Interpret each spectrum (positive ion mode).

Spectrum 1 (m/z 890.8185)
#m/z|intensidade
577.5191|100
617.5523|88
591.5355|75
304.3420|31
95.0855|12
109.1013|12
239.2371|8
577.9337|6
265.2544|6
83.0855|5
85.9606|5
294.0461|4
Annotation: Fragment formulas: 617.5523 C40H73O4+, 577.5191 C37H69O4+. triacylglycerol; TG 53:2; C56H104O6; [M+NH4]+. Sum composition; the individual chains are not resolved. tR 8.6 min.

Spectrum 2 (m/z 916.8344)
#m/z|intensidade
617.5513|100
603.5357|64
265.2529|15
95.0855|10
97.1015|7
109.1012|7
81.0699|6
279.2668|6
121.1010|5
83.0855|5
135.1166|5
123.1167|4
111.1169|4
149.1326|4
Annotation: Assigned ions: 617.5513 C40H73O4+, 603.5357 C39H71O4+, 265.2529 C18H33O+, 109.1012 C8H13+, 97.1015 C7H13+, 95.0855 C7H11+. Lipid: TG 55:3 (C58H106O6, [M+NH4]+). tR 8.6 min.

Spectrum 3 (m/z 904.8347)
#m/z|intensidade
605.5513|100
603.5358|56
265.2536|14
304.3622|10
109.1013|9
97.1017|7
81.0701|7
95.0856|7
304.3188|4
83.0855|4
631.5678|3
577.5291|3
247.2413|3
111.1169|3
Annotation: Fragments: 605.5513 C39H73O4+, 603.5358 C39H71O4+, 265.2536 C18H33O+. [M+NH4]+ of TG 54:2, C57H106O6 (rule-based lipid annotation). tR 8.7 min.

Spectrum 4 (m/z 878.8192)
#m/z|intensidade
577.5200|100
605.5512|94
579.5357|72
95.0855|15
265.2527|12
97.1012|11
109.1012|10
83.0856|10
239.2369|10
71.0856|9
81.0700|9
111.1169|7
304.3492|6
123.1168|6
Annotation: Fragment formulas: 605.5512 C39H73O4+, 579.5357 C37H71O4+, 577.5200 C37H69O4+, 265.2527 C18H33O+, 97.1012 C7H13+, 95.0855 C7H11+. Lipid: TG 52:1 (C55H104O6, [M+NH4]+). Sum composition; the individual chains are not resolved. tR 8.8 min.

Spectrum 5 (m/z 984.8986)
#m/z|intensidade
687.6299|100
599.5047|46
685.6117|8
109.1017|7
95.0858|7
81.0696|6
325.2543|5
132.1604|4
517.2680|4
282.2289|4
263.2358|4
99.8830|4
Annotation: Assigned ions: 687.6299 C45H83O4+, 685.6117 C45H81O4+, 599.5047 C39H67O4+. triacylglycerol; TG 60:4; C63H114O6; [M+NH4]+. tR 8.9 min.

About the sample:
Organism or sample type: Komagataella phaffii
Instrument: Q Exactive HF
Method: 2D HILIC-RP LC-MS/MS, positive mode, Q Exactive HF, data-dependent
Material: yeast cells lipid extract
Study: Komagataella phaffii lipids 2D RP HILIC
MassIVE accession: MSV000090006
